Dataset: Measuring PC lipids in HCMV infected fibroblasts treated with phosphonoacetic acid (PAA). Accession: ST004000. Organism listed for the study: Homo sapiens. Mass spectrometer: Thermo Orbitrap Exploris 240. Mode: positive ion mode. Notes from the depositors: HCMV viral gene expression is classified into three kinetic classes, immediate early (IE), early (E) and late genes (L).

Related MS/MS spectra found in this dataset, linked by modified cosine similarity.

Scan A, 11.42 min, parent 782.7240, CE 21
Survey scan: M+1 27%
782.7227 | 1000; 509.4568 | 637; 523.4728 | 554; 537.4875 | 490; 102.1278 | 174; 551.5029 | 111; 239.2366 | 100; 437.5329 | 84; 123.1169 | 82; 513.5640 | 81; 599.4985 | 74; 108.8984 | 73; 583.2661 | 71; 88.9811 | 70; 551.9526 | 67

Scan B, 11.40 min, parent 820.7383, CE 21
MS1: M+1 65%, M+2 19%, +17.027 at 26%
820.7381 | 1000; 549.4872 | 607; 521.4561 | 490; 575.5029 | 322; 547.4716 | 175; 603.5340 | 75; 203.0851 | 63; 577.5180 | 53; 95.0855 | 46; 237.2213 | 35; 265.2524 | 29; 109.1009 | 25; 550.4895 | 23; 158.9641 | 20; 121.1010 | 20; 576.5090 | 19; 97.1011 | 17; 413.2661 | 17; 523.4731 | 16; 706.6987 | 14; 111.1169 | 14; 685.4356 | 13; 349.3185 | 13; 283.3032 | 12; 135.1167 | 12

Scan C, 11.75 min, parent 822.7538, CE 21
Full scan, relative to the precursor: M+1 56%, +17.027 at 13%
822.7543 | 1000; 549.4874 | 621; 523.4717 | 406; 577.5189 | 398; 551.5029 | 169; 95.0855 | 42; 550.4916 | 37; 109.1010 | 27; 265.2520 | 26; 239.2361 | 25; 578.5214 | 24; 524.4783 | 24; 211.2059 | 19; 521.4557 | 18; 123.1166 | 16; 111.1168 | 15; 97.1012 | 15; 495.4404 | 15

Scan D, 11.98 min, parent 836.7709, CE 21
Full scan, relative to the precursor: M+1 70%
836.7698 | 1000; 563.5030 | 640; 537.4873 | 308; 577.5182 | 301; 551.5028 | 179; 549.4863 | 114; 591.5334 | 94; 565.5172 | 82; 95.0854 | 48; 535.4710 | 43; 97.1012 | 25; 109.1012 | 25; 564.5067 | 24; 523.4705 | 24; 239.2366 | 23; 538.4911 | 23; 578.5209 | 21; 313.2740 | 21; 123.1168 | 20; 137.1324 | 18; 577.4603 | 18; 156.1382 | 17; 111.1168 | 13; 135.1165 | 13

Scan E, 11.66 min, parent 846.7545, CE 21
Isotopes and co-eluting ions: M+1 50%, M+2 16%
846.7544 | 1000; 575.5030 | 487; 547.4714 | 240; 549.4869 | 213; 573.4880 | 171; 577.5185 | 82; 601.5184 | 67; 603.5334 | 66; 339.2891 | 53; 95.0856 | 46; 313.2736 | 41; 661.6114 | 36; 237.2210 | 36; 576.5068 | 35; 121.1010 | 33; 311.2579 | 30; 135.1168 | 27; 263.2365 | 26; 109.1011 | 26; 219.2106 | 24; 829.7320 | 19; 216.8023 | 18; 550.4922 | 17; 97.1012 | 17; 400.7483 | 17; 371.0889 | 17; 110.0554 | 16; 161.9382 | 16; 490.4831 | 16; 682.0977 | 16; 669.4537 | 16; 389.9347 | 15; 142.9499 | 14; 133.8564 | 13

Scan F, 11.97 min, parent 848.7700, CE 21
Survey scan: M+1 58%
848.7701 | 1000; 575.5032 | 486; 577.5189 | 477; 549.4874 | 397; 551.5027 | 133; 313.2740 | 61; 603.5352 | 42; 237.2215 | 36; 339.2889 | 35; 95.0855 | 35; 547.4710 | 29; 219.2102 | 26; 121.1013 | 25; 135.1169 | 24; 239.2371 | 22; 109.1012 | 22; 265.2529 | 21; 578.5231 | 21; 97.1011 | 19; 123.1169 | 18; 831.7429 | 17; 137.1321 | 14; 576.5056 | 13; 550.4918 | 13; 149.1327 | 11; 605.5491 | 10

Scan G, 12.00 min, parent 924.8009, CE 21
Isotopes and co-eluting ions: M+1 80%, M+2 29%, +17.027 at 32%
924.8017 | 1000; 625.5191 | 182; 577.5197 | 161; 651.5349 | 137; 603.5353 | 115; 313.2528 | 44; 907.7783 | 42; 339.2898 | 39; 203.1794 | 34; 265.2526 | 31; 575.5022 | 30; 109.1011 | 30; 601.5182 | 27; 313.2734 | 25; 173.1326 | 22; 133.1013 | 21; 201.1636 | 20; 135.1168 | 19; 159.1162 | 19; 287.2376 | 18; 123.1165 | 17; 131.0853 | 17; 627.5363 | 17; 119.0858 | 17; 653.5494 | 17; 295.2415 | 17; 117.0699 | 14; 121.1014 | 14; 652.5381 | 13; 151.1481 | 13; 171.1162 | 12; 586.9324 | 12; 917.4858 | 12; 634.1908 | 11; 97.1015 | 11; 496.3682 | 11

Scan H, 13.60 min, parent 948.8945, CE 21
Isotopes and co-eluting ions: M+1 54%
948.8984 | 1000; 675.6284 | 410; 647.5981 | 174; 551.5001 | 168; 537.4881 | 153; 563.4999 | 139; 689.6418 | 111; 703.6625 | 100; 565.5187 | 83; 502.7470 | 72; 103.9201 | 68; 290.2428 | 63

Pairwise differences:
F vs C: delta m/z 26.0162, +C2H2
D vs C: delta m/z 14.0171, +CH2
C vs B: delta m/z 2.0155, +H2
C vs A: delta m/z 40.0298, +C3H4
F vs E: delta m/z 2.0155, +H2
G vs F: delta m/z 76.0309, +C6H4
H vs D: delta m/z 112.1236, +C8H16

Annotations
C: triacylglycerol; TG 48:1; C51H96O6; [M+NH4]+. Sum composition; the individual chains are not resolved.
F: Peaks explained: 577.5189 C37H69O4+, 575.5032 C37H67O4+, 551.5027 C35H67O4+, 549.4874 C35H65O4+. triacylglycerol; TG 50:2; C53H98O6; [M+NH4]+.
D: Assigned ions: 577.5182 C37H69O4+, 563.5030 C36H67O4+, 537.4873 C34H65O4+. Lipid: TG 49:1 (C52H98O6, [M+NH4]+). Only the total of carbons and double bonds is known.
B: Lipid: TG 48:2 (C51H94O6, [M+NH4]+). Sum composition; the individual chains are not resolved.
A: The ion is C48H96NO6+. Class: Glycerolipids.
E: triacylglycerol; TG 50:3; C53H96O6; [M+NH4]+.
G: triacylglycerol; TG 56:6; C59H102O6; [M+NH4]+.
H: triacylglycerol; TG 57:1; C60H114O6; [M+NH4]+.
